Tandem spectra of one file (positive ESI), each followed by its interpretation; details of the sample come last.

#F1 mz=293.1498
70.065	18	C4H8N+
72.081	6	C4H10N+
81.033	12	C5H5O+
83.049	7	C5H7O+
84.081	6	C5H10N+
86.096	9	C5H12N+
96.044	13	C5H6NO+
114.055	24	C5H8NO2+
116.071	15	C5H10NO2+
120.081	6	C8H10N+
123.044	9	C7H7O2+
136.076	18	C8H10NO+
166.086	11	C9H12NO2+
182.082	7	C9H12NO3+
233.081	9	C13H13O4+
247.108	6	C13H15N2O3+
275.091	9
293.149	100	C15H21N2O4+ precursor
Call: Tentative composition C15H21N2O4+. Estimated probability 0.85. Elutes at 87 s.

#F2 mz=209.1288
62.060	9	C2H8NO+
70.065	6	C4H8N+
87.044	7	C4H7O2+
96.044	25	C5H6NO+
105.034	19	C7H5O+
107.049	8	C7H7O+
109.065	11	C7H9O+
109.076	7	C6H9N2+
147.092	14	C9H11N2+
149.060	32	C9H9O2+
149.096	8	C10H13O+
151.075	10	C9H11O2+
154.061	10
165.102	19	C9H13N2O+
175.087	8	C10H11N2O+
181.097	7	C9H13N2O2+
193.098	32	C10H13N2O2+
209.129	100	C11H17N2O2+ precursor
Call: Tentative composition C11H17N2O2+. Estimated probability 0.85. Elutes at 87 s.

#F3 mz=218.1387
61.040	34
85.065	71	C5H9O+
87.044	31	C4H7O2+
95.085	23	C7H11+
119.086	28	C9H11+
123.080	31	C8H11O+
126.092	100	C7H12NO+
149.096	24
154.086	39	C8H12NO2+
154.942	34
155.070	26	C8H11O3+
155.107	24	C9H15O2+
165.091	32	C10H13O2+
167.107	88
172.097	25	C8H14NO3+
172.943	21
172.952	52
183.102	44	C10H15O3+
Call: The ion is C10H20NO4+. Estimated probability 1.00. Elutes at 88 s.

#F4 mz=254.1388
55.055	19	C4H7+
72.081	35	C4H10N+
84.081	10	C5H10N+
87.044	11	C4H7O2+
101.060	26	C5H9O2+
109.065	10	C7H9O+
112.075	11	C6H10NO+
136.076	40	C8H10NO+
154.087	21	C8H12NO2+
156.048	14
166.086	12	C9H12NO2+
167.086	26
208.097	14	C11H14NO3+
210.112	10	C11H16NO3+
236.092	16
236.128	11	C13H18NO3+
238.107	13	C12H16NO4+
254.139	100	C13H20NO4+ precursor
Call: Likely formula C13H19NO4 ([M+H]+, ion C13H20NO4+). Estimated probability 0.80. Elutes at 90 s.
Ranked candidates for C13H19NO4 [M+H]+: 9-Angeloylretronecine N-oxide, CC=C(C)C(=O)OCC1=CC[N+]2([O-])CCC(O)C12: 31%; 4-(3,5-dimethoxyanilino)pentanoic acid, COc1cc(NC(C)CCC(=O)O)cc(OC)c1: 4%; CC(C)=CC(=O)OCC1=CC[N+]2([O-])CCC(O)C12: 4%; not listed: 61%

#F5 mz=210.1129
55.055	6	C4H7+
69.034	7	C4H5O+
96.044	32	C5H6NO+
101.060	9	C5H9O2+
105.034	19	C7H5O+
110.060	23	C6H8NO+
137.060	9	C8H9O2+
149.060	34	C9H9O2+
164.107	12	C10H14NO+
165.055	12	C9H9O3+
165.102	12
175.087	9
183.065	6
187.917	5
192.102	6	C11H14NO2+
193.098	30
193.930	8
210.113	100	C11H16NO3+ precursor
Call: The ion is C11H16NO3+. Estimated probability 0.93. Elutes at 93 s.

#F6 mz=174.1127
69.070	11	C5H9+
81.070	10	C6H9+
87.044	8	C4H7O2+
95.085	15	C7H11+
97.065	38	C6H9O+
106.992	11
109.065	9	C7H9O+
114.091	8	C6H12NO+
123.081	13
125.003	25
127.076	12	C7H11O2+
137.060	11
139.076	11	C8H11O2+
141.091	37
155.107	15
156.102	100	C8H14NO2+
158.003	8
174.113	12	C8H16NO3+ precursor
Call: The ion is C8H16NO3+. Estimated probability 0.94. Elutes at 94 s.

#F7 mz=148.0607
59.050	6	C3H7O+
84.044	100	C4H6NO+
84.081	5
85.048	6
89.940	4
97.008	4
102.055	33	C4H8NO2+
105.034	21
107.950	5
122.019	5
130.008	5
130.050	29	C5H8NO3+
130.967	13
132.004	4
148.061	8	C5H10NO4+ precursor
Call: [M+H]+ of C5H9NO4: glutamic acid, NC(CCC(=O)O)C(=O)O. Estimated probability 0.92. Elutes at 96 s.
Ranked candidates for C5H9NO4 [M+H]+: glutamic acid, NC(CCC(=O)O)C(=O)O: 92%; not listed: 8%

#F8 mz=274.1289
72.081	9	C4H10N+
74.097	100	C4H12N+
81.034	12	C5H5O+
86.096	10	C5H12N+
99.044	9	C5H7O2+
111.044	13	C6H7O2+
166.123	12	C10H16NO+
194.118	10	C11H16NO2+
196.097	10	C10H14NO3+
210.112	42	C11H16NO3+
211.117	10
221.081	13	C12H13O4+
228.123	13	C11H18NO4+
229.097	9
230.117	10
232.118	11	C10H18NO5+
239.091	11	C12H15O5+
258.113	11
Call: The ion is C12H20NO6+. Estimated probability 0.90. Elutes at 97 s.

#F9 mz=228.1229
86.096	12	C5H12N+
100.076	11	C5H10NO+
101.060	9	C5H9O2+
105.070	22	C8H9+
110.060	10	C6H8NO+
116.071	16	C5H10NO2+
128.071	8	C6H10NO2+
137.060	13	C8H9O2+
165.055	23	C9H9O3+
165.091	9	C10H13O2+
166.086	8	C9H12NO2+
182.118	8	C10H16NO2+
183.065	57	C9H11O4+
183.102	9	C10H15O3+
193.050	9
210.113	100	C11H16NO3+
211.060	14
211.116	14
Call: Likely formula C11H17NO4 ([M+H]+, ion C11H18NO4+). Estimated probability 0.85. Elutes at 97 s.

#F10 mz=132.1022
69.070	7	C5H9+
72.937	13
86.096	100	C5H12N+
87.100	5
90.948	4
113.964	12
122.019	6
132.102	4	C6H14NO2+ precursor
Call: Likely formula C6H13NO2 ([M+H]+, ion C6H14NO2+). Estimated probability 0.99. Elutes at 101 s.
Ranked candidates for C6H13NO2 [M+H]+: Leucine, CC(C)CC(N)C(=O)O: 23%; Isoleucine, CCC(C)C(N)C(=O)O: 12%; Norleucine, CCCCC(N)C(=O)O: 5%; not listed: 60%

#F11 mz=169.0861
67.055	6	C5H7+
79.054	18	C6H7+
81.070	19	C6H9+
95.049	11	C6H7O+
95.086	55	C7H11+
96.089	5
97.065	12	C6H9O+
105.070	14	C8H9+
109.065	17	C7H9O+
111.044	9	C6H7O2+
113.060	9	C6H9O2+
123.081	100	C8H11O+
124.076	17
124.084	8
125.060	16	C7H9O2+
141.055	5	C7H9O3+
151.075	24	C9H11O2+
169.086	20	C9H13O3+ precursor
Call: The ion is C9H13O3+. Estimated probability 1.00. Elutes at 102 s.

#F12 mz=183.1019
71.049	14	C4H7O+
81.070	14	C6H9+
93.070	36	C7H9+
95.085	31	C7H11+
97.065	36	C6H9O+
99.044	100	C5H7O2+
113.964	60
119.086	19	C9H11+
123.081	56	C8H11O+
125.060	90	C7H9O2+
127.075	19	C7H11O2+
131.974	14
137.096	57	C9H13O+
141.959	15
147.081	21	C10H11O+
155.107	31	C9H15O2+
165.091	78	C10H13O2+
183.102	60	C10H15O3+ precursor
Call: The ion is C10H15O3+. Estimated probability 1.00. Elutes at 102 s.

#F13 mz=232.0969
69.070	4	C5H9+
72.081	4
81.034	4	C5H5O+
84.044	6	C4H6NO+
86.096	6
95.049	5	C6H7O+
99.044	4	C5H7O2+
102.055	61	C4H8NO2+
109.065	5	C7H9O+
130.050	11	C5H8NO3+
144.081	4	C10H10N+
146.060	19	C9H8NO+
148.061	12
155.070	6	C8H11O3+
169.086	4
188.071	37	C11H10NO2+
197.081	5
232.097	100	C13H14NO3+ precursor
Call: The ion is C13H14NO3+. Estimated probability 0.93. Elutes at 104 s.

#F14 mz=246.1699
60.081	9	C3H10N+
69.070	6	C5H9+
86.096	100	C5H12N+
87.100	11
100.076	5	C5H10NO+
146.060	7
156.081	14
165.091	11	C10H13O2+
167.070	5
183.102	29	C10H15O3+
188.071	18
Call: The ion is C12H24NO4+. Class: Carboxylic acids and derivatives. Estimated probability 0.99. Elutes at 106 s.

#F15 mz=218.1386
99.044	27	C5H7O2+
123.081	7	C8H11O+
125.060	4	C7H9O2+
127.075	6	C7H11O2+
137.096	7	C9H13O+
141.091	4	C8H13O2+
155.107	13	C9H15O2+
165.091	26	C10H13O2+
183.102	100	C10H15O3+
184.105	12
Call: Likely formula C10H16O4 ([M+NH4]+, ion C10H20NO4+). Estimated probability 0.99. Elutes at 106 s.
Ranked candidates for C10H16O4 [M+NH4]+: 6,9-dioxo-decanoic acid, CC(=O)CCC(=O)CCCCC(=O)O: 18%; not listed: 82%

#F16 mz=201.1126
71.049	11	C4H7O+
81.070	8	C6H9+
93.070	8	C7H9+
95.086	13	C7H11+
97.065	8	C6H9O+
99.044	100	C5H7O2+
109.101	7	C8H13+
119.086	9	C9H11+
123.081	16	C8H11O+
125.060	15	C7H9O2+
127.076	20	C7H11O2+
137.096	23	C9H13O+
141.091	14	C8H13O2+
147.081	6	C10H11O+
155.107	28	C9H15O2+
165.091	33	C10H13O2+
183.102	57	C10H15O3+
184.105	6
Call: Likely formula C10H16O4 ([M+H]+, ion C10H17O4+). Estimated probability 0.91. Elutes at 106 s.
Ranked candidates for C10H16O4 [M+H]+: 6,9-dioxo-decanoic acid, CC(=O)CCC(=O)CCCCC(=O)O: 31%; not listed: 69%

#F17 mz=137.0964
67.055	49	C5H7+
79.054	24	C6H7+
81.070	53	C6H9+
91.054	76	C7H7+
93.070	86	C7H9+
95.049	51	C6H7O+
95.085	50	C7H11+
97.065	43	C6H9O+
109.065	35	C7H9O+
109.101	39	C8H13+
110.060	47
111.044	25
111.080	45	C7H11O+
113.964	26
114.971	23
121.065	44	C8H9O+
128.951	33
137.096	100	C9H13O+ precursor
Call: The ion is C9H13O+. Possibly formed in the source. Estimated probability 1.00. Elutes at 107 s.

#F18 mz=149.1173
59.050	52	C3H7O+
73.065	100	C4H9O+
74.068	4
100.024	6
105.034	6
123.081	5
128.019	17
Call: Likely formula C7H16O3 ([M+H]+, ion C7H17O3+). Estimated probability 0.99. Elutes at 107 s.

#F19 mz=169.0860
79.054	6	C6H7+
81.070	15	C6H9+
95.085	10	C7H11+
107.086	7	C8H11+
109.028	10	C6H5O2+
109.065	100	C7H9O+
110.068	9
111.044	50	C6H7O2+
123.081	45	C8H11O+
124.076	6
124.084	5
141.055	10	C7H9O3+
151.075	26	C9H11O2+
169.086	7	C9H13O3+ precursor
Call: The ion is C9H13O3+. Estimated probability 1.00. Elutes at 112 s.

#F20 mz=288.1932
70.065	5	C4H8N+
72.081	17	C4H10N+
75.056	11	C2H7N2O+
84.081	4	C5H10N+
86.097	31	C5H12N+
88.076	5	C4H10NO+
107.073	6
116.071	8	C5H10NO2+
118.086	7	C5H12NO2+
128.071	6	C6H10NO2+
128.107	6	C7H14NO+
129.102	8	C6H13N2O+
143.118	100	C7H15N2O+
144.121	8
171.113	15	C8H15N2O2+
272.092	10
Call: Likely formula C13H25N3O4 ([M+H]+, ion C13H26N3O4+). Estimated probability 0.92. Elutes at 116 s.
